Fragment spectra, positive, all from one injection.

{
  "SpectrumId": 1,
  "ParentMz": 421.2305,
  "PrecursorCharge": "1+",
  "peakList": {"120.9815": 6.9, "130.9960": 4.4, "141.0360": 6.4, "146.9834": 96.8, "147.9676": 4.5, "202.9550": 4.4, "203.0479": 17.0, "221.0075": 6.1, "221.0562": 59.4, "222.0588": 6.8, "247.0822": 7.3, "274.0115": 4.6, "290.1228": 7.5, "308.0078": 4.4, "321.1422": [99.4, "C12H27NaO6P+ loss of C6H12O"], "322.0838": 6.0, "322.1409": 15.5, "331.2263": 4.4, "333.2227": 4.5, "421.2257": 100.0}
}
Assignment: Neutral formula C18H39O7P ([M+Na]+); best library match Tri(butoxyethyl)phosphate, SMILES CCCCOCCOP(=O)(OCCOCCCC)OCCOCCCC. Belongs to Organic acids and derivatives > Organic phosphoric acids and derivatives. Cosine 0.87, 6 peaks. tR 199 s.

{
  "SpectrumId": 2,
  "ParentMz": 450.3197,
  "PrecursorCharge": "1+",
  "peakList": {"107.0856": [14.1, "C8H11+"], "119.0862": [13.3, "C9H11+"], "133.1000": [20.3, "C10H13+"], "135.1161": [17.6, "C10H15+"], "145.1011": [14.3, "C11H13+"], "147.1168": [21.9, "C11H15+"], "149.1316": [23.0, "C11H17+"], "158.0795": [40.7, "C7H12NO3+"], "159.1158": [15.5, "C12H15+"], "161.1319": [34.2, "C12H17+"], "163.1132": 15.1, "163.1457": 15.0, "175.1471": [35.0, "C13H19+"], "177.1265": [19.1, "C12H17O+"], "185.1338": 19.7, "187.1494": 20.3, "189.1279": [16.6, "C13H17O+"], "189.1658": 26.3, "199.1477": [19.0, "C15H19+"], "201.1631": [64.7, "C15H21+"], "211.1509": 16.2, "213.1637": [23.7, "C16H21+"], "215.1798": [44.1, "C16H23+"], "227.1797": [15.3, "C17H23+"], "229.1604": 12.3, "238.1438": [15.3, "C13H20NO3+"], "239.1792": [18.1, "C18H23+"], "241.1931": [15.3, "C18H25+"], "243.2141": 13.4, "264.1603": [12.7, "C15H22NO3+ loss of C11H22O2"], "321.2589": 63.5, "322.2574": 19.1, "339.2679": [100.0, "C24H35O+ loss of C2H9NO4"], "340.2700": 20.2, "414.2979": [90.0, "C26H40NO3+ loss of 2 H2O"], "415.3017": 18.1}
}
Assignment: Putatively Glycoursodeoxycholic acid (C26H43NO5, [M+H]+): C(CC(C)C1CCC2C3C(O)CC4CC(O)CCC4(C)C3CCC12C)C(=O)NCC(=O)O The isomer glycodeoxycholic acid (CC(CCC(=O)NCC(=O)O)C1CCC2C3CCC4CC(O)CCC4(C)C3CC(O)C12C) fits about as well. Compound class: Steroids and steroid derivatives. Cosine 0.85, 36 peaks. tR 302 s.

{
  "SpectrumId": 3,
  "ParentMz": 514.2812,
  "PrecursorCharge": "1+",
  "peakList": {"126.0204": [23.0, "C2H8NO3S+"], "145.1016": [8.3, "C11H13+"], "149.1202": 7.6, "175.1174": 7.5, "183.1165": [7.3, "C14H15+"], "185.0974": [6.5, "C10H17OS+"], "189.1235": 7.1, "197.1311": [12.1, "C15H17+"], "199.1425": 14.2, "208.0649": [13.7, "C7H14NO4S+"], "209.1340": [14.1, "C13H21S+"], "211.1554": 13.6, "213.1660": [16.3, "C13H25S+"], "223.1494": 17.1, "225.1631": [22.2, "C17H21+"], "227.1053": [6.9, "C15H15O2+"], "227.1422": [32.6, "C16H19O+"], "235.1164": 9.7, "235.1489": 11.3, "239.1790": [6.9, "C18H23+"], "249.1642": 8.0, "253.1580": [11.7, "C18H21O+"], "261.1688": 10.5, "267.1699": 6.9, "271.1613": 6.9, "281.1858": [8.5, "C20H25O+"], "300.1242": [7.2, "C14H22NO4S+"], "317.2234": [22.4, "C24H29+ loss of C2H15NO7S"], "318.2313": 14.1, "335.2382": 100.0, "336.2369": 26.4, "353.2526": 31.7, "354.2520": 18.6, "371.2705": 8.6, "460.2498": [14.4, "C26H38NO4S+ loss of 3 H2O"], "478.2575": [14.8, "C26H40NO5S+ loss of 2 H2O"]}
}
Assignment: C26H44NO7S+; most likely C26H43NO7S as [M+H]+. No structure assigned. Class: Steroids and steroid derivatives. Confidence 0.82. tR 243 s.
Structure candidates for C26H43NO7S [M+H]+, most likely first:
- 7-oxo-taurodeoxycholate, CC(CCC(=O)NCCS(=O)(=O)O)C1CCC2C3C(=O)CC4CC(O)CCC4(C)C3CC(O)C12C, p=0.26
- something else, p=0.74

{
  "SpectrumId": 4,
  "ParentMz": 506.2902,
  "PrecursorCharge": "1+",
  "peakList": {"107.0880": 3.2, "145.0896": 3.0, "147.9282": 3.2, "147.9446": 2.8, "148.0028": 100.0, "149.0115": 5.9, "149.1286": 3.3, "150.0008": [9.0, "C7H4NOS+"], "170.0662": 2.6, "202.1723": 3.0, "293.2087": 2.8, "337.1637": 3.1, "337.2170": 14.2, "363.2494": 2.9, "488.1585": 4.0, "488.2757": [40.6, "C26H43NNaO4S+ loss of H2O"], "488.3582": 3.9, "489.1788": 2.6, "489.2514": 3.1, "489.2926": 14.3, "490.2745": 3.8}
}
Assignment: C26H45NNaO5S+; most likely C26H45NO5S as [M+Na]+. No structure assigned. Class: Steroids and steroid derivatives. Confidence 0.94. tR 322 s.
Structure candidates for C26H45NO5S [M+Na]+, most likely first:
- CC(CCC(=O)NCCS(=O)(=O)O)C1CCC2C3C(O)CC4CCCCC4(C)C3CCC12C, p=0.08
- CC(CCC(=O)NCCS(=O)(=O)O)C1CCC2C3CCC4CC(O)CCC4(C)C3CC(C)C12, p=0.04
- something else, p=0.88

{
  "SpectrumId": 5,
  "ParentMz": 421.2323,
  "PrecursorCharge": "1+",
  "peakList": {"120.9711": 6.8, "141.0823": 6.1, "146.9398": 6.8, "146.9828": 48.5, "148.1154": 4.3, "164.9915": [5.7, "C2H7NaO5P+"], "203.0438": 25.1, "221.0527": 48.3, "222.0569": 5.4, "247.0142": 5.6, "247.0610": 4.3, "266.1010": 4.4, "313.2058": 4.1, "319.0181": 4.4, "321.0619": 5.4, "321.1397": [81.1, "C12H27NaO6P+ loss of C6H12O"], "322.1308": 6.8, "331.1993": 10.8, "355.1919": 5.7, "363.2083": 5.1, "421.2328": [100.0, "precursor"]}
}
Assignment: C18H39NaO7P+; most likely C18H39O7P as [M+Na]+. No structure assigned. Class: Organic phosphoric acids and derivatives. Confidence 0.96. tR 165 s.
Structure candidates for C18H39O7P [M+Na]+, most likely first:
- Tri(butoxyethyl)phosphate, CCCCOCCOP(=O)(OCCOCCCC)OCCOCCCC, p=0.17
- something else, p=0.83

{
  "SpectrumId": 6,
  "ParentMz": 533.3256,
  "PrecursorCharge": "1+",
  "peakList": {"107.0802": [4.9, "C3H11N2O2+"], "119.0874": [5.7, "C6H15S+"], "126.0219": [16.3, "C2H8NO3S+"], "127.0133": [4.8, "C4H3N2O3+"], "145.0991": [8.2, "C11H13+"], "146.0991": [5.5, "C7H16NS+"], "147.1147": [5.2, "C11H15+"], "159.1143": 18.4, "161.0892": 4.7, "199.1550": 5.1, "208.0646": [16.0, "C7H14NO4S+"], "209.0673": 10.5, "209.1369": 19.5, "211.1474": [6.0, "C16H19+"], "213.1412": [9.7, "C11H21N2S+"], "213.1692": 22.3, "222.1192": 5.2, "225.1697": 7.5, "227.1364": [17.5, "C11H19N2O3+"], "227.1688": 10.2, "228.1415": 5.2, "241.1523": [8.1, "C12H21N2O3+"], "241.1838": 6.2, "255.1626": 5.5, "295.2054": 4.8, "319.2378": 19.5, "337.2523": 54.2, "338.1127": 5.1, "338.2494": 14.6, "462.2664": [100.0, "C26H40NO4S+ loss of H9NO3"], "463.2677": 23.5, "464.2684": 5.5, "465.2467": 5.2, "500.1871": 13.0, "500.2329": 9.5, "518.2275": 7.7}
}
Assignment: Taurocholic acid, CC(CCC(=O)NCCS(=O)(=O)O)C1CCC2C3C(O)CC4CC(O)CCC4(C)C3CC(O)C12C or a close isomer (C26H45NO7S, [M+NH4]+). Class: Steroids and steroid derivatives. Confidence 0.97. tR 262 s.
Structure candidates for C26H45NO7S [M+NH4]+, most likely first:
- Taurocholic acid, CC(CCC(=O)NCCS(=O)(=O)O)C1CCC2C3C(O)CC4CC(O)CCC4(C)C3CC(O)C12C, p=0.48
- CC(CCC(=O)NCCS(=O)(=O)O)C1CCC2C3(O)CCC4CC(O)CCC4(C)C3CC(O)C12C, p=0.16
- CC1CC(O)CC2CC(O)C3C(CC(O)C4(C)C(C(C)CCC(=O)NCCS(=O)(=O)O)CCC34)C12, p=0.06
- CC(CCC(=O)NCCS(=O)(=O)O)C1CCC2C3CC(O)C4CC(O)CCC4(C)C3CC(O)C12C, p=0.05
- CC(CCC(=O)NCCS(=O)(=O)O)C1CCC2(O)C3C(O)CC4CC(O)CCC4(C)C3CCC12C, p=0.04
- something else, p=0.21

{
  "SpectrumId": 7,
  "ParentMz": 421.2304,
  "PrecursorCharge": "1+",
  "peakList": {"120.9607": 5.4, "141.0881": [8.5, "C6H14NaO2+"], "146.9800": 34.7, "203.0440": 26.7, "204.0489": 6.1, "211.9221": 5.8, "212.9926": 6.9, "221.0518": 45.1, "222.0579": 15.8, "241.1858": 6.6, "247.0915": [9.4, "C7H20O7P+ loss of C11H19Na"], "266.8612": 5.4, "321.1425": [86.6, "C12H27NaO6P+ loss of C6H12O"], "322.1504": 12.0, "324.9421": 6.0, "349.1086": 5.8, "421.2332": [100.0, "precursor"]}
}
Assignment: C18H39NaO7P+; most likely C18H39O7P as [M+Na]+. No structure assigned. Class: Organic phosphoric acids and derivatives. Confidence 0.96. tR 3 s.
Structure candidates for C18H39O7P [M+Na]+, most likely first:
- Tri(butoxyethyl)phosphate, CCCCOCCOP(=O)(OCCOCCCC)OCCOCCCC, p=0.17
- something else, p=0.83

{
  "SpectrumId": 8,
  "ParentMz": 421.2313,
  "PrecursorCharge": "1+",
  "peakList": {"142.9516": 4.1, "146.9200": 5.3, "146.9835": 47.9, "148.9759": 4.0, "149.0533": 4.5, "168.9818": 4.6, "173.1327": 4.0, "187.0603": 4.4, "194.1170": 4.7, "203.0448": 23.5, "205.0457": 7.4, "210.8942": 4.1, "211.0547": 4.0, "221.0556": 46.6, "222.0634": 4.5, "241.1827": 5.7, "247.0797": 4.1, "321.1449": [98.8, "C12H27NaO6P+ loss of C6H12O"], "322.1501": 13.1, "329.0696": 4.1, "421.2286": [100.0, "precursor"]}
}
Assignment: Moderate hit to Tri(butoxyethyl)phosphate, CCCCOCCOP(=O)(OCCOCCCC)OCCOCCCC; C18H39O7P as [M+Na]+. The formula is firmer than the structure. Class: Organic acids and derivatives / Organic phosphoric acids and derivatives. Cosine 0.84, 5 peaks. tR 230 s.

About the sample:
Source given for the study: animalia
MS platform: maXis
Preparation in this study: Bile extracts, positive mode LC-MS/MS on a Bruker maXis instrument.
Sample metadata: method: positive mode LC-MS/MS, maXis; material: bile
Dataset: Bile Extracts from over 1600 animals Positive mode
Keywords: Bile Acids, Animals, Bile Salts
